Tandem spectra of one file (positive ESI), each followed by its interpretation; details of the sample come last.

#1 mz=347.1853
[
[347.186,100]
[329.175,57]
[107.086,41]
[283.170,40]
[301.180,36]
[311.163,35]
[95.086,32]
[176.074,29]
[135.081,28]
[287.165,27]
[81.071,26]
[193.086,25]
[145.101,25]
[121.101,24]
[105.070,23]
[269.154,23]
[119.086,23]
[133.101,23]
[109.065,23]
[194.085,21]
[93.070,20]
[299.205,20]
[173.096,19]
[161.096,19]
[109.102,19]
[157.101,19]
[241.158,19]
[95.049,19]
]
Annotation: Ion formula C20H27O5+; adduct and structure open. Retention time: 8.1 min.
Fragment ions: m/z 347.186 precursor | m/z 329.175 C20H25O4+ loss of H2O | m/z 301.180 C19H25O3+ loss of CH2O2 | m/z 287.165 C18H23O3+ loss of C2H4O2 | m/z 283.170 C19H23O2+ loss of CH2O2 + H2O | m/z 269.154 C18H21O2+ loss of C2H6O3 | m/z 241.158 C17H21O+ loss of C3H6O4 | m/z 193.086 C11H13O3+ loss of C9H14O2 | m/z 173.096 C12H13O+ loss of C8H14O4 | m/z 161.096 C11H13O+ loss of C9H14O4 | m/z 135.081 C9H11O+ | m/z 119.086 C9H11+ | m/z 109.102 C8H13+ | m/z 109.065 C7H9O+ | m/z 107.086 C8H11+ | m/z 105.070 C8H9+ | m/z 95.086 C7H11+ | m/z 95.049 C6H7O+ | m/z 93.070 C7H9+ | m/z 81.071 C6H9+

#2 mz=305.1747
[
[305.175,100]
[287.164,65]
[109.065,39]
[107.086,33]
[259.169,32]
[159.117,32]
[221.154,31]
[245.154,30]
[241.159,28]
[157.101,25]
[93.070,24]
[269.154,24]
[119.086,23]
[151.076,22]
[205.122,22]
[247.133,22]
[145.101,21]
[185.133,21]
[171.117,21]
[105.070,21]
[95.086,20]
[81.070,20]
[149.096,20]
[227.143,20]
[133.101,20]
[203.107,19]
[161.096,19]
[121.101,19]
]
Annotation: Ion formula C18H25O4+; adduct and structure open. Retention time: 8.1 min.
Fragment ions: m/z 305.175 precursor | m/z 287.164 C18H23O3+ loss of H2O | m/z 269.154 C18H21O2+ loss of 2 H2O | m/z 259.169 C17H23O2+ loss of CH2O2 | m/z 247.133 C15H19O3+ loss of C3H6O | m/z 245.154 C16H21O2+ loss of C2H4O2 | m/z 241.159 C17H21O+ loss of CH2O2 + H2O | m/z 227.143 C16H19O+ loss of C2H6O3 | m/z 221.154 C14H21O2+ loss of C4H4O2 | m/z 205.122 C13H17O2+ loss of C5H8O2 | m/z 203.107 C13H15O2+ loss of C5H10O2 | m/z 185.133 C14H17+ loss of C4H8O4 | m/z 171.117 C13H15+ loss of C5H10O4 | m/z 161.096 C11H13O+ loss of C7H12O3 | m/z 159.117 C12H15+ loss of C6H10O4 | m/z 151.076 C9H11O2+ loss of C9H14O2 | m/z 149.096 C10H13O+ loss of C8H12O3 | m/z 119.086 C9H11+ loss of C9H14O4 | m/z 109.065 C7H9O+ loss of C11H16O3 | m/z 107.086 C8H11+ loss of C10H14O4 | m/z 105.070 C8H9+ | m/z 95.086 C7H11+ | m/z 93.070 C7H9+ | m/z 81.070 C6H9+

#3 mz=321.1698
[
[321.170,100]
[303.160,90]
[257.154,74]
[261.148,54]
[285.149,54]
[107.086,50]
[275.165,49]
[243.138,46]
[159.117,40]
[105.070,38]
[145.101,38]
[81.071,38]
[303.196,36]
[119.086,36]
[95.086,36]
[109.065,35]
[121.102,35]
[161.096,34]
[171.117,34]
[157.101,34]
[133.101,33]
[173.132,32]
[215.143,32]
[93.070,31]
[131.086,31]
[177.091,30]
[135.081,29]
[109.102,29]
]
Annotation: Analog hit: Burrodin | C=C1C(=O)OC2CC(C)C3C(O)CC(=O)C3(C)CC12 | [M+H]+ | delta +56.0262 | +C3H4O. Likely C18H24O5, observed as [M+H]+. The scaffold is a hypothesis. Retention time: 8.2 min.
Fragment ions: m/z 321.170 precursor | m/z 303.160 C18H23O4+ loss of H2O | m/z 285.149 C18H21O3+ loss of 2 H2O | m/z 275.165 C17H23O3+ loss of CH2O2 | m/z 261.148 C16H21O3+ loss of C2H4O2 | m/z 257.154 C17H21O2+ loss of CH2O2 + H2O | m/z 243.138 C16H19O2+ loss of C2H6O3 | m/z 215.143 C15H19O+ loss of C3H6O4 | m/z 177.091 C11H13O2+ loss of C7H12O3 | m/z 173.132 C13H17+ loss of C5H8O5 | m/z 161.096 C11H13O+ loss of C7H12O4 | m/z 159.117 C12H15+ loss of C6H10O5 | m/z 135.081 C9H11O+ loss of C9H14O4 | m/z 131.086 C10H11+ loss of C8H14O5 | m/z 119.086 C9H11+ | m/z 109.102 C8H13+ | m/z 109.065 C7H9O+ | m/z 107.086 C8H11+ | m/z 105.070 C8H9+ | m/z 95.086 C7H11+ | m/z 93.070 C7H9+ | m/z 81.071 C6H9+

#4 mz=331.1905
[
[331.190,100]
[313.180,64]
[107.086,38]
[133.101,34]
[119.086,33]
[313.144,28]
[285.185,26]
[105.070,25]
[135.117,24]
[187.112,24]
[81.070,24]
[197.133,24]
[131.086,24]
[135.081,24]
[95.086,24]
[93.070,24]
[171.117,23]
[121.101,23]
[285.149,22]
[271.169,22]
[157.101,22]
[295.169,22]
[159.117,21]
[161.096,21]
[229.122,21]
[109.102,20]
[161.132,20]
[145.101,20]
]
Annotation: Ion formula C20H27O4+; adduct and structure open. Retention time: 8.2 min.
Fragment ions: m/z 331.190 precursor | m/z 313.180 C20H25O3+ loss of H2O | m/z 295.169 C20H23O2+ loss of 2 H2O | m/z 285.185 C19H25O2+ loss of CH2O2 | m/z 285.149 C18H21O3+ loss of C2H6O | m/z 229.122 C15H17O2+ loss of C5H10O2 | m/z 197.133 C15H17+ loss of C5H10O4 | m/z 187.112 C13H15O+ loss of C7H12O3 | m/z 171.117 C13H15+ loss of C7H12O4 | m/z 161.132 C12H17+ loss of C8H10O4 | m/z 161.096 C11H13O+ loss of C9H14O3 | m/z 159.117 C12H15+ loss of C8H12O4 | m/z 135.117 C10H15+ loss of C10H12O4 | m/z 135.081 C9H11O+ loss of C11H16O3 | m/z 131.086 C10H11+ | m/z 119.086 C9H11+ | m/z 109.102 C8H13+ | m/z 107.086 C8H11+ | m/z 105.070 C8H9+ | m/z 95.086 C7H11+ | m/z 93.070 C7H9+ | m/z 81.070 C6H9+

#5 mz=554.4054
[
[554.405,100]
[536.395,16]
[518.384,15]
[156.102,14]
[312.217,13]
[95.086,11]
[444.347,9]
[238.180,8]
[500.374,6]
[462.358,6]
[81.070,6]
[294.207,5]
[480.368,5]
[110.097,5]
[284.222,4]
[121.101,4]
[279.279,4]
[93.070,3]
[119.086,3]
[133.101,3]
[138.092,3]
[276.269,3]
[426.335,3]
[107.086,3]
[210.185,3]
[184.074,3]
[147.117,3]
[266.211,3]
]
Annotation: Ion C31H56NO7+, likely [M+H]+ of C31H55NO7; structure open. Retention time: 8.2 min.
Fragment ions: m/z 554.405 precursor | m/z 536.395 C31H54NO6+ loss of H2O | m/z 518.384 C31H52NO5+ loss of 2 H2O | m/z 500.374 C31H50NO4+ loss of 3 H2O | m/z 462.358 C28H48NO4+ loss of C3H8O3 | m/z 444.347 C28H46NO3+ loss of C3H10O4 | m/z 294.207 C17H28NO3+ | m/z 276.269 C19H34N+ | m/z 238.180 C14H24NO2+ | m/z 210.185 C13H24NO+ | m/z 184.074 C9H12O4+• | m/z 156.102 C8H14NO2+ | m/z 147.117 C11H15+ | m/z 138.092 C8H12NO+ | m/z 119.086 C9H11+ | m/z 110.097 C7H12N+ | m/z 107.086 C8H11+ | m/z 95.086 C7H11+ | m/z 93.070 C7H9+ | m/z 81.070 C6H9+

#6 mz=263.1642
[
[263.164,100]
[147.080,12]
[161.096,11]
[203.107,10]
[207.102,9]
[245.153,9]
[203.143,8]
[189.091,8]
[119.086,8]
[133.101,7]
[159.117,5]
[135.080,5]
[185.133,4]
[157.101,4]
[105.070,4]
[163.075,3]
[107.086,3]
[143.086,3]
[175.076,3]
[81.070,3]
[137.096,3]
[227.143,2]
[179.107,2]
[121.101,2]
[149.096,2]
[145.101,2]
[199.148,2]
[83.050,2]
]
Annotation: Ion formula C16H23O3+; adduct and structure open. Retention time: 8.2 min.
Fragment ions: m/z 263.164 precursor | m/z 245.153 C16H21O2+ loss of H2O | m/z 227.143 C16H19O+ loss of 2 H2O | m/z 207.102 C12H15O3+ loss of C4H8 | m/z 203.143 C14H19O+ loss of C2H4O2 | m/z 203.107 C13H15O2+ loss of C3H8O | m/z 199.148 C15H19+ loss of CH2O2 + H2O | m/z 189.091 C12H13O2+ loss of C4H10O | m/z 185.133 C14H17+ loss of C2H6O3 | m/z 179.107 C11H15O2+ loss of C5H8O | m/z 175.076 C11H11O2+ loss of C5H12O | m/z 163.075 C10H11O2+ loss of C6H12O | m/z 161.096 C11H13O+ loss of C5H10O2 | m/z 159.117 C12H15+ loss of C4H8O3 | m/z 149.096 C10H13O+ loss of C6H10O2 | m/z 147.080 C10H11O+ loss of C6H12O2 | m/z 143.086 C11H11+ loss of C5H12O3 | m/z 137.096 C9H13O+ loss of C7H10O2 | m/z 135.080 C9H11O+ loss of C7H12O2 | m/z 119.086 C9H11+ loss of C7H12O3 | m/z 107.086 C8H11+ loss of C8H12O3 | m/z 105.070 C8H9+ loss of C8H14O3 | m/z 83.050 C5H7O+ loss of C11H16O2 | m/z 81.070 C6H9+ loss of C10H14O3

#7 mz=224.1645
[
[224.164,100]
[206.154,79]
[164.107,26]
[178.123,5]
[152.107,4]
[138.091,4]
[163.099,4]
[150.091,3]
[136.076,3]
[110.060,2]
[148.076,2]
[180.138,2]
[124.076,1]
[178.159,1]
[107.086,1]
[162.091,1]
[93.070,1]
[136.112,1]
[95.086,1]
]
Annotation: Ion C13H22NO2+, likely [M+H]+ of C13H21NO2; structure open. Retention time: 8.2 min.
Fragment ions: m/z 224.164 precursor | m/z 206.154 C13H20NO+ loss of H2O | m/z 178.123 C11H16NO+ loss of C2H6O | m/z 164.107 C10H14NO+ loss of C3H8O | m/z 152.107 C9H14NO+ loss of C4H8O | m/z 138.091 C8H12NO+ loss of C5H10O

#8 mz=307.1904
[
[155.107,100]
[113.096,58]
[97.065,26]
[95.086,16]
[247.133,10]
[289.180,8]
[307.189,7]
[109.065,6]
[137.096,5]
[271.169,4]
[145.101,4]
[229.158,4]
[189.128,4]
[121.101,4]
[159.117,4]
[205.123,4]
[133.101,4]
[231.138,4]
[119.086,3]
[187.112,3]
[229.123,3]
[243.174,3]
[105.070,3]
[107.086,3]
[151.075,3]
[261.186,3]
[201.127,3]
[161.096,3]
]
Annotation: Ion formula C18H27O4+; adduct and structure open. Retention time: 8.2 min.
Fragment ions: m/z 307.189 precursor | m/z 271.169 C18H23O2+ loss of 2 H2O | m/z 247.133 C15H19O3+ loss of C3H8O | m/z 229.158 C16H21O+ loss of C2H6O3 | m/z 155.107 C9H15O2+ loss of C9H12O2 | m/z 137.096 C9H13O+ loss of C9H14O3 | m/z 113.096 C7H13O+ loss of C11H14O3 | m/z 109.065 C7H9O+ loss of C11H18O3 | m/z 97.065 C6H9O+ | m/z 95.086 C7H11+

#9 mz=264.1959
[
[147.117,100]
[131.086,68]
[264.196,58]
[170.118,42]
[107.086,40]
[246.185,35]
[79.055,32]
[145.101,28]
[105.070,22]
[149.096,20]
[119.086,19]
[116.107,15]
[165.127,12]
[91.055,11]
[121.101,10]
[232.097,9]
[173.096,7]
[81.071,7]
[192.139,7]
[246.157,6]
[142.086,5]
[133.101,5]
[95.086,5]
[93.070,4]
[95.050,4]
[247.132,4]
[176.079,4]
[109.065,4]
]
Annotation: Ion formula C16H26NO2+; adduct and structure open. Retention time: 8.2 min.
Fragment ions: m/z 264.196 precursor | m/z 192.139 C12H18NO+ loss of C4H8O | m/z 170.118 C9H16NO2+ loss of C7H10 | m/z 165.127 C11H17O+ loss of C5H9NO | m/z 149.096 C10H13O+ loss of C6H13NO | m/z 147.117 C11H15+ loss of C5H11NO2 | m/z 142.086 C7H12NO2+ loss of C9H14 | m/z 131.086 C10H11+ loss of C6H15NO2 | m/z 119.086 C9H11+ loss of C7H15NO2 | m/z 116.107 C6H14NO+ loss of C10H12O | m/z 107.086 C8H11+ loss of C8H15NO2 | m/z 105.070 C8H9+ loss of C8H17NO2 | m/z 95.086 C7H11+ loss of C9H15NO2 | m/z 95.050 C6H7O+ loss of C10H19NO | m/z 93.070 C7H9+ loss of C9H17NO2 | m/z 91.055 C7H7+ loss of C9H19NO2 | m/z 81.071 C6H9+ loss of C10H17NO2 | m/z 79.055 C6H7+ loss of C10H19NO2

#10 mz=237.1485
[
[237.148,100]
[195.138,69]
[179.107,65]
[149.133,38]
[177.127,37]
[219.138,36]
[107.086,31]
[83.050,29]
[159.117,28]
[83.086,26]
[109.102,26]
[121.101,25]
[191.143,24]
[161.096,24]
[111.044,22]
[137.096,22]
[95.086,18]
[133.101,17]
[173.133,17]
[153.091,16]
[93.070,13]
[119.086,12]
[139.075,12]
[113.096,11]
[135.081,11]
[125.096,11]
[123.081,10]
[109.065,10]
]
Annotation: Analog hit: Dihydroartemisinin | CC1CCC2C(C)C(O)OC3OC4(C)CCC1C32OO4 | [M+H-2H2O]+ | delta -12.0000 | -C. That gives C14H21O3+. The scaffold is a hypothesis. Retention time: 8.2 min.
Fragment ions: m/z 237.148 precursor | m/z 219.138 C14H19O2+ loss of H2O | m/z 191.143 C13H19O+ loss of CH2O2 | m/z 179.107 C11H15O2+ loss of C3H6O | m/z 177.127 C12H17O+ loss of C2H4O2 | m/z 173.133 C13H17+ loss of CH2O2 + H2O | m/z 161.096 C11H13O+ loss of C3H8O2 | m/z 159.117 C12H15+ loss of C2H6O3 | m/z 149.133 C11H17+ loss of C3H4O3 | m/z 139.075 C8H11O2+ loss of C6H10O | m/z 137.096 C9H13O+ loss of C5H8O2 | m/z 135.081 C9H11O+ loss of C5H10O2 | m/z 123.081 C8H11O+ loss of C6H10O2 | m/z 119.086 C9H11+ loss of C5H10O3 | m/z 109.102 C8H13+ loss of C6H8O3 | m/z 109.065 C7H9O+ loss of C7H12O2 | m/z 107.086 C8H11+ loss of C6H10O3 | m/z 95.086 C7H11+ loss of C7H10O3 | m/z 93.070 C7H9+ loss of C7H12O3 | m/z 83.086 C6H11+ loss of C8H10O3 | m/z 83.050 C5H7O+ loss of C9H14O2

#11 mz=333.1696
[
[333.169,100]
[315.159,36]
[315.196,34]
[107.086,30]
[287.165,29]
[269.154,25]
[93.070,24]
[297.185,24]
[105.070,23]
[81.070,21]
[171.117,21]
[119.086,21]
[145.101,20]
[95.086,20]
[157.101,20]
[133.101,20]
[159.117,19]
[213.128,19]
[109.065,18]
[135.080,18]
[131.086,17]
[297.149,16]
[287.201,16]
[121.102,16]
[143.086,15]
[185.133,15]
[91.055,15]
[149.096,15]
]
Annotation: Ion formula C19H25O5+; adduct and structure open. Retention time: 8.3 min.
Fragment ions: m/z 333.169 precursor | m/z 315.159 C19H23O4+ loss of H2O | m/z 297.149 C19H21O3+ loss of 2 H2O | m/z 287.165 C18H23O3+ loss of CH2O2 | m/z 269.154 C18H21O2+ loss of CH2O2 + H2O | m/z 213.128 C15H17O+ loss of C4H8O4 | m/z 185.133 C14H17+ loss of C5H8O5 | m/z 171.117 C13H15+ loss of C6H10O5 | m/z 159.117 C12H15+ loss of C7H10O5 | m/z 149.096 C10H13O+ loss of C9H12O4 | m/z 143.086 C11H11+ loss of C8H14O5 | m/z 135.080 C9H11O+ loss of C10H14O4 | m/z 131.086 C10H11+ | m/z 119.086 C9H11+ | m/z 109.065 C7H9O+ | m/z 107.086 C8H11+ | m/z 105.070 C8H9+ | m/z 95.086 C7H11+ | m/z 93.070 C7H9+ | m/z 91.055 C7H7+ | m/z 81.070 C6H9+

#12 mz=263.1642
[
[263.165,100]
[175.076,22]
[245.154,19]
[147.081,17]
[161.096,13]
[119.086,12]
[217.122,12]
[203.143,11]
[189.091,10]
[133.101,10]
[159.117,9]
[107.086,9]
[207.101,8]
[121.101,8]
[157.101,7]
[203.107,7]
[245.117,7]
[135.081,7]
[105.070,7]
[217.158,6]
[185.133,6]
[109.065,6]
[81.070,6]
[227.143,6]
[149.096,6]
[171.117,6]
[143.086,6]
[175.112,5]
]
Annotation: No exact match. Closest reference: Damsin, C=C1C(=O)OC2C1CCC(C)C1CCC(=O)C12C ([M+H]+ 249.1485), shifted by +14.0157 (+CH2). Ion C16H23O3+, neutral C16H22O3. The scaffold is a hypothesis. Retention time: 8.3 min.
Fragment ions: m/z 263.165 precursor | m/z 245.154 C16H21O2+ loss of H2O | m/z 227.143 C16H19O+ loss of 2 H2O | m/z 203.143 C14H19O+ loss of C2H4O2 | m/z 203.107 C13H15O2+ loss of C3H8O | m/z 189.091 C12H13O2+ loss of C4H10O | m/z 185.133 C14H17+ loss of C2H6O3 | m/z 175.112 C12H15O+ loss of C4H8O2 | m/z 175.076 C11H11O2+ loss of C5H12O | m/z 171.117 C13H15+ loss of C3H8O3 | m/z 161.096 C11H13O+ loss of C5H10O2 | m/z 159.117 C12H15+ loss of C4H8O3 | m/z 149.096 C10H13O+ loss of C6H10O2 | m/z 147.081 C10H11O+ loss of C6H12O2 | m/z 143.086 C11H11+ loss of C5H12O3 | m/z 135.081 C9H11O+ loss of C7H12O2 | m/z 119.086 C9H11+ loss of C7H12O3 | m/z 109.065 C7H9O+ loss of C9H14O2 | m/z 107.086 C8H11+ loss of C8H12O3 | m/z 105.070 C8H9+ loss of C8H14O3 | m/z 81.070 C6H9+ loss of C10H14O3

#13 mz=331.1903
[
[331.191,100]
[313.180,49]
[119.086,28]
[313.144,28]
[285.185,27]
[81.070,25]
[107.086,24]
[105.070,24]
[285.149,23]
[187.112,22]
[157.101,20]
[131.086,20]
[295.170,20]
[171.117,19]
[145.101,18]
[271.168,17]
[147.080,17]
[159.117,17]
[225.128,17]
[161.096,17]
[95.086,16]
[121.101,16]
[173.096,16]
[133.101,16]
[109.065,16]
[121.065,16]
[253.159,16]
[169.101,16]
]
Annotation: Ion formula C20H27O4+; adduct and structure open. Retention time: 8.3 min.
Fragment ions: m/z 331.191 precursor | m/z 313.180 C20H25O3+ loss of H2O | m/z 295.170 C20H23O2+ loss of 2 H2O | m/z 285.185 C19H25O2+ loss of CH2O2 | m/z 285.149 C18H21O3+ loss of C2H6O | m/z 253.159 C18H21O+ loss of C2H6O3 | m/z 225.128 C16H17O+ loss of C4H10O3 | m/z 187.112 C13H15O+ loss of C7H12O3 | m/z 171.117 C13H15+ loss of C7H12O4 | m/z 169.101 C13H13+ loss of C7H14O4 | m/z 161.096 C11H13O+ loss of C9H14O3 | m/z 159.117 C12H15+ loss of C8H12O4 | m/z 147.080 C10H11O+ loss of C10H16O3 | m/z 131.086 C10H11+ | m/z 121.065 C8H9O+ | m/z 119.086 C9H11+ | m/z 109.065 C7H9O+ | m/z 107.086 C8H11+ | m/z 105.070 C8H9+ | m/z 95.086 C7H11+ | m/z 81.070 C6H9+

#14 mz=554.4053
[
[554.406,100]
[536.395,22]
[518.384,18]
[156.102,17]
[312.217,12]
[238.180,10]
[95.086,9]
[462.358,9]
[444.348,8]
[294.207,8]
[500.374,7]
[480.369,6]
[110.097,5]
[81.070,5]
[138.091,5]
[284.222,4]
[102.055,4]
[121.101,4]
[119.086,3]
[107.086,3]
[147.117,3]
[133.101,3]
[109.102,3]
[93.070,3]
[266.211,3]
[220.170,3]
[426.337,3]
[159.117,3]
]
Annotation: Ion C31H56NO7+, likely [M+H]+ of C31H55NO7; structure open. Retention time: 8.3 min.
Fragment ions: m/z 554.406 precursor | m/z 536.395 C31H54NO6+ loss of H2O | m/z 518.384 C31H52NO5+ loss of 2 H2O | m/z 500.374 C31H50NO4+ loss of 3 H2O | m/z 480.369 C28H50NO5+ loss of C3H6O2 | m/z 462.358 C28H48NO4+ loss of C3H8O3 | m/z 444.348 C28H46NO3+ loss of C3H10O4 | m/z 426.337 C28H44NO2+ loss of C3H12O5 | m/z 294.207 C17H28NO3+ | m/z 284.222 C16H30NO3+ | m/z 266.211 C16H28NO2+ | m/z 238.180 C14H24NO2+ | m/z 220.170 C14H22NO+ | m/z 159.117 C12H15+ | m/z 156.102 C8H14NO2+ | m/z 147.117 C11H15+ | m/z 138.091 C8H12NO+ | m/z 119.086 C9H11+ | m/z 110.097 C7H12N+ | m/z 109.102 C8H13+ | m/z 107.086 C8H11+ | m/z 102.055 C4H8NO2+ | m/z 95.086 C7H11+ | m/z 93.070 C7H9+ | m/z 81.070 C6H9+

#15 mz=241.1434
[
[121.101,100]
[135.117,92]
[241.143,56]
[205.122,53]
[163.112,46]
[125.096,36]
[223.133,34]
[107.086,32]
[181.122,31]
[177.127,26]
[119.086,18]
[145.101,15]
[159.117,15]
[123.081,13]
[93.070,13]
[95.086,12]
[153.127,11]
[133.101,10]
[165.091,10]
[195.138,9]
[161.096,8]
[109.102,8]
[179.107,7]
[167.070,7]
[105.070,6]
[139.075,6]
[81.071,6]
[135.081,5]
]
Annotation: Ion C13H21O4+, likely [M+H]+ of C13H20O4; structure open. Retention time: 8.3 min.
Fragment ions: m/z 241.143 precursor | m/z 223.133 C13H19O3+ loss of H2O | m/z 205.122 C13H17O2+ loss of 2 H2O | m/z 195.138 C12H19O2+ loss of CH2O2 | m/z 181.122 C11H17O2+ loss of C2H4O2 | m/z 179.107 C11H15O2+ loss of C2H6O2 | m/z 177.127 C12H17O+ loss of CH2O2 + H2O | m/z 167.070 C9H11O3+ loss of C4H10O | m/z 165.091 C10H13O2+ loss of C3H8O2 | m/z 163.112 C11H15O+ loss of C2H6O3 | m/z 161.096 C11H13O+ loss of C2H8O3 | m/z 159.117 C12H15+ loss of CH6O4 | m/z 153.127 C10H17O+ loss of C3H4O3 | m/z 139.075 C8H11O2+ loss of C5H10O2 | m/z 135.117 C10H15+ loss of C3H6O4 | m/z 135.081 C9H11O+ loss of C4H10O3 | m/z 125.096 C8H13O+ loss of C5H8O3 | m/z 123.081 C8H11O+ loss of C5H10O3 | m/z 119.086 C9H11+ loss of C4H10O4 | m/z 109.102 C8H13+ loss of C5H8O4 | m/z 107.086 C8H11+ loss of C5H10O4 | m/z 105.070 C8H9+ loss of C5H12O4 | m/z 95.086 C7H11+ loss of C6H10O4 | m/z 93.070 C7H9+ loss of C6H12O4 | m/z 81.071 C6H9+ loss of C7H12O4

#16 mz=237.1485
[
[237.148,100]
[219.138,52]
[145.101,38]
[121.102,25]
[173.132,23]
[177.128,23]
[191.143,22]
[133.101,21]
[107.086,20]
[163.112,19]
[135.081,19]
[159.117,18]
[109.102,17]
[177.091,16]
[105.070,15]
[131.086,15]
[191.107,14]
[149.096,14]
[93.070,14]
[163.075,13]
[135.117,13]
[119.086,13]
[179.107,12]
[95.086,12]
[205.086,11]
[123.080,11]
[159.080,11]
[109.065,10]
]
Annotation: Ion formula C14H21O3+; adduct and structure open. Retention time: 8.4 min.
Fragment ions: m/z 237.148 precursor | m/z 219.138 C14H19O2+ loss of H2O | m/z 191.143 C13H19O+ loss of CH2O2 | m/z 191.107 C12H15O2+ loss of C2H6O | m/z 179.107 C11H15O2+ loss of C3H6O | m/z 177.128 C12H17O+ loss of C2H4O2 | m/z 177.091 C11H13O2+ loss of C3H8O | m/z 173.132 C13H17+ loss of CH2O2 + H2O | m/z 163.112 C11H15O+ loss of C3H6O2 | m/z 163.075 C10H11O2+ loss of C4H10O | m/z 159.117 C12H15+ loss of C2H6O3 | m/z 159.080 C11H11O+ loss of C3H10O2 | m/z 149.096 C10H13O+ loss of C4H8O2 | m/z 135.117 C10H15+ loss of C4H6O3 | m/z 135.081 C9H11O+ loss of C5H10O2 | m/z 131.086 C10H11+ loss of C4H10O3 | m/z 123.080 C8H11O+ loss of C6H10O2 | m/z 119.086 C9H11+ loss of C5H10O3 | m/z 109.102 C8H13+ loss of C6H8O3 | m/z 109.065 C7H9O+ loss of C7H12O2 | m/z 107.086 C8H11+ loss of C6H10O3 | m/z 105.070 C8H9+ loss of C6H12O3 | m/z 95.086 C7H11+ loss of C7H10O3 | m/z 93.070 C7H9+ loss of C7H12O3

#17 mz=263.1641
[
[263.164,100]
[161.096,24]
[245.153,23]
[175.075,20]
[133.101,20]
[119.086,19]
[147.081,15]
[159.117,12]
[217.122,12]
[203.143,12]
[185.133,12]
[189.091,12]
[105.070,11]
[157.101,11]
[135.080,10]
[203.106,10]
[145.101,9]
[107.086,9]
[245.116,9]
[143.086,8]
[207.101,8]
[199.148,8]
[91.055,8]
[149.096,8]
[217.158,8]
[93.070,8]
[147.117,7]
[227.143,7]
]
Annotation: Ion formula C16H23O3+; adduct and structure open. Retention time: 8.4 min.
Fragment ions: m/z 263.164 precursor | m/z 245.153 C16H21O2+ loss of H2O | m/z 227.143 C16H19O+ loss of 2 H2O | m/z 217.122 C14H17O2+ loss of C2H6O | m/z 207.101 C12H15O3+ loss of C4H8 | m/z 203.106 C13H15O2+ loss of C3H8O | m/z 199.148 C15H19+ loss of CH2O2 + H2O | m/z 189.091 C12H13O2+ loss of C4H10O | m/z 185.133 C14H17+ loss of C2H6O3 | m/z 175.075 C11H11O2+ loss of C5H12O | m/z 161.096 C11H13O+ loss of C5H10O2 | m/z 159.117 C12H15+ loss of C4H8O3 | m/z 149.096 C10H13O+ loss of C6H10O2 | m/z 147.117 C11H15+ loss of C5H8O3 | m/z 147.081 C10H11O+ loss of C6H12O2 | m/z 143.086 C11H11+ loss of C5H12O3 | m/z 135.080 C9H11O+ loss of C7H12O2 | m/z 119.086 C9H11+ loss of C7H12O3 | m/z 107.086 C8H11+ loss of C8H12O3 | m/z 105.070 C8H9+ loss of C8H14O3 | m/z 93.070 C7H9+ loss of C9H14O3 | m/z 91.055 C7H7+ loss of C9H16O3

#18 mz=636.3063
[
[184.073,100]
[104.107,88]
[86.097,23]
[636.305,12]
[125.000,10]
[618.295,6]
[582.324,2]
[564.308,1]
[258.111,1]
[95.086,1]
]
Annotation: Ion C31H39FN9O5+; neutral C31H38FN9O5, RDBE 17; structure open. Retention time: 8.4 min.
Fragment ions: m/z 636.305 precursor | m/z 618.295 C31H37FN9O4+ loss of H2O | m/z 184.073 C4H11FN3O4+ | m/z 104.107 C5H14NO+ | m/z 86.097 C5H12N+

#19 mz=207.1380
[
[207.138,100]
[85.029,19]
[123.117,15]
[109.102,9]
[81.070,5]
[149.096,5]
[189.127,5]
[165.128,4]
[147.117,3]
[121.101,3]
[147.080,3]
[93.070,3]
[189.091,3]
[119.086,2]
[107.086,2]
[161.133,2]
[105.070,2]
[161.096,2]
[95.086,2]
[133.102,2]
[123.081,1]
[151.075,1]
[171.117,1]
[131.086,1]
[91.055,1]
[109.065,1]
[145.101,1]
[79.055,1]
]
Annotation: Ion formula C13H19O2+; adduct and structure open. Retention time: 8.4 min.
Fragment ions: m/z 207.138 precursor | m/z 189.127 C13H17O+ loss of H2O | m/z 171.117 C13H15+ loss of 2 H2O | m/z 165.128 C11H17O+ loss of C2H2O | m/z 161.133 C12H17+ loss of CH2O2 | m/z 161.096 C11H13O+ loss of C2H6O | m/z 151.075 C9H11O2+ loss of C4H8 | m/z 149.096 C10H13O+ loss of C3H6O | m/z 147.117 C11H15+ loss of C2H4O2 | m/z 147.080 C10H11O+ loss of C3H8O | m/z 131.086 C10H11+ loss of C3H8O2 | m/z 123.117 C9H15+ loss of C4H4O2 | m/z 123.081 C8H11O+ loss of C5H8O | m/z 119.086 C9H11+ loss of C4H8O2 | m/z 109.102 C8H13+ loss of C5H6O2 | m/z 109.065 C7H9O+ loss of C6H10O | m/z 107.086 C8H11+ loss of C5H8O2 | m/z 105.070 C8H9+ loss of C5H10O2 | m/z 95.086 C7H11+ loss of C6H8O2 | m/z 93.070 C7H9+ loss of C6H10O2 | m/z 91.055 C7H7+ loss of C6H12O2 | m/z 85.029 C4H5O2+ loss of C9H14 | m/z 81.070 C6H9+ loss of C7H10O2 | m/z 79.055 C6H7+ loss of C7H12O2

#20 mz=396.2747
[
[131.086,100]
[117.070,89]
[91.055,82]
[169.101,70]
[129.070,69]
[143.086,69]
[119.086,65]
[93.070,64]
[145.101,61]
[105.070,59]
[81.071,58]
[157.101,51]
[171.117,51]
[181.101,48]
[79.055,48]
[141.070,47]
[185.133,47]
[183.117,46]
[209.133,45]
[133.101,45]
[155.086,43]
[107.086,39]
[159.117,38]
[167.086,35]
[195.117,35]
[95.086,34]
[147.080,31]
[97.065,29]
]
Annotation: Ion formula C22H38NO5+; adduct and structure open. Retention time: 8.4 min.
Fragment ions: m/z 209.133 C16H17+ loss of C6H21NO5 | m/z 195.117 C15H15+ | m/z 185.133 C14H17+ | m/z 183.117 C14H15+ | m/z 181.101 C14H13+ | m/z 171.117 C13H15+ | m/z 169.101 C13H13+ | m/z 167.086 C13H11+ | m/z 159.117 C12H15+ | m/z 155.086 C12H11+ | m/z 147.080 C10H11O+ | m/z 143.086 C11H11+ | m/z 141.070 C11H9+ | m/z 131.086 C10H11+ | m/z 129.070 C10H9+ | m/z 119.086 C9H11+ | m/z 117.070 C9H9+ | m/z 107.086 C8H11+ | m/z 105.070 C8H9+ | m/z 97.065 C6H9O+ | m/z 95.086 C7H11+ | m/z 93.070 C7H9+ | m/z 91.055 C7H7+ | m/z 81.071 C6H9+ | m/z 79.055 C6H7+

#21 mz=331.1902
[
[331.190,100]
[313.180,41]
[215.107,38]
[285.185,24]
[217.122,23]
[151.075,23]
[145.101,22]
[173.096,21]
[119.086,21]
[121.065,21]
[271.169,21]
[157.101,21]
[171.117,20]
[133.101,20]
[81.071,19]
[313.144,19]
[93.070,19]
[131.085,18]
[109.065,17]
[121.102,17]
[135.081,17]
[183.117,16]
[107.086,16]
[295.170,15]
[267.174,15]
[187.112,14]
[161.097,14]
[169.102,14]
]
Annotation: Ion formula C20H27O4+; adduct and structure open. Retention time: 8.5 min.
Fragment ions: m/z 331.190 precursor | m/z 313.180 C20H25O3+ loss of H2O | m/z 295.170 C20H23O2+ loss of 2 H2O | m/z 285.185 C19H25O2+ loss of CH2O2 | m/z 271.169 C18H23O2+ loss of C2H4O2 | m/z 267.174 C19H23O+ loss of CH2O2 + H2O | m/z 217.122 C14H17O2+ loss of C6H10O2 | m/z 215.107 C14H15O2+ loss of C6H12O2 | m/z 187.112 C13H15O+ loss of C7H12O3 | m/z 183.117 C14H15+ loss of C6H12O4 | m/z 173.096 C12H13O+ loss of C8H14O3 | m/z 171.117 C13H15+ loss of C7H12O4 | m/z 169.102 C13H13+ loss of C7H14O4 | m/z 161.097 C11H13O+ loss of C9H14O3 | m/z 151.075 C9H11O2+ loss of C11H16O2 | m/z 135.081 C9H11O+ loss of C11H16O3 | m/z 131.085 C10H11+ | m/z 121.065 C8H9O+ | m/z 119.086 C9H11+ | m/z 109.065 C7H9O+ | m/z 107.086 C8H11+ | m/z 93.070 C7H9+ | m/z 81.071 C6H9+

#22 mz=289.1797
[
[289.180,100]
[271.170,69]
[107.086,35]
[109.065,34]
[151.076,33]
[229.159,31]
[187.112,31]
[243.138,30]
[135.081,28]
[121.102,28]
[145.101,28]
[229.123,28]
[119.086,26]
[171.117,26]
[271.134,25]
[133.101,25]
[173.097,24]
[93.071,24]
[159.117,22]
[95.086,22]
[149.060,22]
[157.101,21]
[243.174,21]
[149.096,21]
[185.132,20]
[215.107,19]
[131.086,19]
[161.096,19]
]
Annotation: Ion formula C18H25O3+; adduct and structure open. Retention time: 8.5 min.
Fragment ions: m/z 289.180 precursor | m/z 271.170 C18H23O2+ loss of H2O | m/z 243.174 C17H23O+ loss of CH2O2 | m/z 243.138 C16H19O2+ loss of C2H6O | m/z 229.159 C16H21O+ loss of C2H4O2 | m/z 229.123 C15H17O2+ loss of C3H8O | m/z 215.107 C14H15O2+ loss of C4H10O | m/z 187.112 C13H15O+ loss of C5H10O2 | m/z 185.132 C14H17+ loss of C4H8O3 | m/z 173.097 C12H13O+ loss of C6H12O2 | m/z 171.117 C13H15+ loss of C5H10O3 | m/z 161.096 C11H13O+ loss of C7H12O2 | m/z 159.117 C12H15+ loss of C6H10O3 | m/z 151.076 C9H11O2+ loss of C9H14O | m/z 149.096 C10H13O+ loss of C8H12O2 | m/z 149.060 C9H9O2+ loss of C9H16O | m/z 135.081 C9H11O+ loss of C9H14O2 | m/z 131.086 C10H11+ loss of C8H14O3 | m/z 119.086 C9H11+ loss of C9H14O3 | m/z 109.065 C7H9O+ loss of C11H16O2 | m/z 107.086 C8H11+ loss of C10H14O3 | m/z 95.086 C7H11+ loss of C11H14O3 | m/z 93.071 C7H9+ loss of C11H16O3

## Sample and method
Source given for the study: environmental samples
MS platform: Q Exactive
Preparation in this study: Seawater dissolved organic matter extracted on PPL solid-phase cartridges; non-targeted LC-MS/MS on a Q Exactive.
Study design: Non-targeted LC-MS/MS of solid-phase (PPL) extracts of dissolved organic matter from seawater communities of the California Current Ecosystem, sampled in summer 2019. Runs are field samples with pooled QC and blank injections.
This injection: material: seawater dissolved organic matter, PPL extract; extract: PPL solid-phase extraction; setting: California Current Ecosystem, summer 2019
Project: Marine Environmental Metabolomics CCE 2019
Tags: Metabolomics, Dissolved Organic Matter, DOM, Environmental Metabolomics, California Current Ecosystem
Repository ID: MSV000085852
